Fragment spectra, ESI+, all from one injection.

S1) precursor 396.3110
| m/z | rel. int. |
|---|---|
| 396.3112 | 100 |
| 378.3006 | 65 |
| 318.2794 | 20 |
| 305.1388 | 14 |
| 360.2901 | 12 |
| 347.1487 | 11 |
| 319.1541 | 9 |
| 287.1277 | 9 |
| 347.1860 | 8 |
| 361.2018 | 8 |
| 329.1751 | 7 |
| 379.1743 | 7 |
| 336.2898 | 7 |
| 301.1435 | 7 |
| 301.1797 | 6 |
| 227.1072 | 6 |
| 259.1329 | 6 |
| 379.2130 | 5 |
Ion formula C23H42NO4+; adduct and structure open. RT 551 s.
Annotated peaks: 396.3112 precursor; 378.3006 C23H40NO3+ (loss of H2O); 360.2901 C23H38NO2+ (loss of 2 H2O); 336.2898 C21H38NO2+ (loss of C2H4O2); 318.2794 C21H36NO+ (loss of C2H6O3)

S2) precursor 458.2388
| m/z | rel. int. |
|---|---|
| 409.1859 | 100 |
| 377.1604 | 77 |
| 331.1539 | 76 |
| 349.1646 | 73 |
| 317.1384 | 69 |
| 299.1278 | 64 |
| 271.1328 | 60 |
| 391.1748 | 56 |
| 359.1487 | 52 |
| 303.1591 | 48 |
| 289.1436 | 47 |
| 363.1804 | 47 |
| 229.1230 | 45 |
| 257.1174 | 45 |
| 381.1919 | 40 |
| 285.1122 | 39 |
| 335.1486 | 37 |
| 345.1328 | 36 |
Ion C22H36NO9+, likely [M+NH4]+ of C22H32O9; structure open. RT 553 s.
Annotated peaks: 409.1859 C21H29O8+ (loss of CH7NO); 391.1748 C21H27O7+ (loss of CH9NO2); 381.1919 C20H29O7+ (loss of C2H7NO2); 377.1604 C20H25O7+ (loss of C2H11NO2); 363.1804 C20H27O6+ (loss of C2H9NO3); 359.1487 C20H23O6+ (loss of C2H13NO3); 349.1646 C19H25O6+; 345.1328 C19H21O6+; 331.1539 C19H23O5+; 229.1230 C15H17O2+

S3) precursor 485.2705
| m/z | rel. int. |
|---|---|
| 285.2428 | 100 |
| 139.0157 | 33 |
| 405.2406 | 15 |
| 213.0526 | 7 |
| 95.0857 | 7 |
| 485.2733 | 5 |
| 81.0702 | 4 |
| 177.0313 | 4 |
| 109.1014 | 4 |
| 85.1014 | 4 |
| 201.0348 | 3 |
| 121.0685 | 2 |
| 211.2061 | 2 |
No annotation. RT 570 s.

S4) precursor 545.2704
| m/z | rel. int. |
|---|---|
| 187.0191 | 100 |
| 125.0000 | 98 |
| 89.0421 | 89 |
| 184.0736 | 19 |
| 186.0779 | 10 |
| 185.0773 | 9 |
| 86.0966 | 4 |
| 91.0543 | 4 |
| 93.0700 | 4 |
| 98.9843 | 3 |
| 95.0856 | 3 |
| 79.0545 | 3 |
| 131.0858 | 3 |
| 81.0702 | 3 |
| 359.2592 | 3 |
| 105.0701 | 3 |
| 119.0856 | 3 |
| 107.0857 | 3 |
No confident match or formula. RT 572 s.

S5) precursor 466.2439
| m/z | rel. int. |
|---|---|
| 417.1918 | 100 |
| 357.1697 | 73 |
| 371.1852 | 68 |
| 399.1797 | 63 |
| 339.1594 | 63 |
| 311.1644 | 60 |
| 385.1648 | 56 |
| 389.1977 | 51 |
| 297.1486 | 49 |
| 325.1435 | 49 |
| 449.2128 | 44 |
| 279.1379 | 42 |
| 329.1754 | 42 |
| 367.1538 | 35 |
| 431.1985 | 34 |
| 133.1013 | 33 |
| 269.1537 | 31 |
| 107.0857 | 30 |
Ion C24H36NO8+, likely [M+NH4]+ of C24H32O8; structure open. RT 574 s.
Annotated peaks: 417.1918 C23H29O7+ (loss of CH7NO); 399.1797 C23H27O6+ (loss of CH9NO2); 385.1648 C22H25O6+ (loss of C2H11NO2); 371.1852 C22H27O5+ (loss of C2H9NO3); 367.1538 C22H23O5+ (loss of C2H13NO3); 357.1697 C21H25O5+; 339.1594 C21H23O4+; 329.1754 C20H25O4+; 269.1537 C18H21O2+; 133.1013 C10H13+; 107.0857 C8H11+

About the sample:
Source given for the study: Ocean Environmental Samples
Mass spectrometer: Q Exactive
This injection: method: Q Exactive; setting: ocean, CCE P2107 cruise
Data set: 220420 CCEP2107JA EnvMetabOrbi
Accession: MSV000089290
